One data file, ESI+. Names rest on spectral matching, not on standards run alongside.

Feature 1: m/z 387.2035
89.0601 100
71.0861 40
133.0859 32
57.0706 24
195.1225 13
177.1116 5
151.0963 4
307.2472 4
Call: C16H35O8S+; most likely C16H34O8S as [M+H]+. No structure assigned. Likely class: Organic sulfuric acids and derivatives. Confidence 1.00. Eluted at 18.8 min.
Annotated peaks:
57.0706 = C4H9+
71.0861 = C5H11+
89.0601 = C4H9O2+
133.0859 = C6H13O3+
151.0963 = C6H15O4+
177.1116 = C8H17O4+
195.1225 = C8H19O5+
Candidates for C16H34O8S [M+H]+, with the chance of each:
CCCCCCCCOCCOCCOCCOCCOS(=O)(=O)O (in silico) 0.19
CCCCC(CC)COCCOCCOCCOCCOS(=O)(=O)O 0.03
not listed 0.78

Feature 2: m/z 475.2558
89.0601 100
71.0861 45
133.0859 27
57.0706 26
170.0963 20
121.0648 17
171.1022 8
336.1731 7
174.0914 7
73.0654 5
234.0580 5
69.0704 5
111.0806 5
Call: Composition C20H43O10S+; not identified further. Another ion of the same compound would help confirm this. Confidence 0.91. Eluted at 19.4 min.
Annotated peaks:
57.0706 = C4H9+
69.0704 = C5H9+
71.0861 = C5H11+
73.0654 = C4H9O+
89.0601 = C4H9O2+
111.0806 = C7H11O+
121.0648 = C8H9O+
133.0859 = C6H13O3+

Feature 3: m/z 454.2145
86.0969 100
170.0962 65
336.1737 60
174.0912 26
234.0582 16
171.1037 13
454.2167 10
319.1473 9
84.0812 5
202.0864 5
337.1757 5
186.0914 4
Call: C25H32N3O3S+; most likely C25H31N3O3S as [M+H]+. No structure assigned. Likely class: Naphthalenes. Confidence 0.99. Eluted at 21.5 min.
Annotated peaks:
84.0812 = C5H10N+
86.0969 = C5H12N+
170.0962 = C12H12N+
171.1037 = C12H13N+•
174.0912 = C11H12NO+
186.0914 = C12H12NO+
202.0864 = C12H12NO2+
234.0582 = C12H12NO2S+
319.1473 = C17H23N2O2S+
336.1737 = C22H24O3+•
454.2167 = C25H32N3O3S+ (precursor)
Candidates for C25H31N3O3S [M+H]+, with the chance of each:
CN(C)c1cccc2c(S(=O)(=O)NCCCCCNC(=O)Cc3ccccc3)cccc12 (in silico) 0.22
not listed 0.78

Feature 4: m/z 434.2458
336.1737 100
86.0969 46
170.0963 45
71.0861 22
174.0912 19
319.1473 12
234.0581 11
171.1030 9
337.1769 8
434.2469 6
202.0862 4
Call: C23H36N3O3S+; most likely C23H35N3O3S as [M+H]+. No structure assigned. Likely class: Naphthalenes. Confidence 0.98. Eluted at 22.5 min.
Annotated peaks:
71.0861 = C5H11+
86.0969 = C5H12N+
170.0963 = C12H12N+
174.0912 = C11H12NO+
202.0862 = C12H12NO2+
234.0581 = C12H12NO2S+
319.1473 = C17H23N2O2S+
336.1737 = C17H26N3O2S+ (loss of C6H10O)
434.2469 = C23H36N3O3S+ (precursor)
Candidates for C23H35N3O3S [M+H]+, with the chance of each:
CC(C)C(C)C(=O)NCCCCCNS(=O)(=O)c1cccc2c(N(C)C)cccc12 (in silico) 0.10
CCCCCC(=O)NCCCCCNS(=O)(=O)c1cccc2c(N(C)C)cccc12 (in silico) 0.03
not listed 0.87

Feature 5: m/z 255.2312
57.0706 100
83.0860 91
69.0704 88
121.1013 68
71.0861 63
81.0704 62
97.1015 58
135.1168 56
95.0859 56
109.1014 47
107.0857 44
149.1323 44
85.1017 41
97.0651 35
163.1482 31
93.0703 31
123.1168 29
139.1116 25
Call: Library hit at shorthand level: FA 16:1 | C16H30O2 | [M+H]+. (fatty acid). Eluted at 26.6 min.
Annotated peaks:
57.0706 = C4H9+
69.0704 = C5H9+
71.0861 = C5H11+
81.0704 = C6H9+
83.0860 = C6H11+
85.1017 = C6H13+
93.0703 = C7H9+
95.0859 = C7H11+
97.0651 = C6H9O+
97.1015 = C7H13+
107.0857 = C8H11+
109.1014 = C8H13+
121.1013 = C9H13+
123.1168 = C9H15+
135.1168 = C10H15+
139.1116 = C9H15O+

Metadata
Source given for the study: environmental samples
Sample: method: carboxylic derivatization
Title: MetFish: A Metabolomics Platform for Studying Microbial Communities in Chemically Extreme Environments
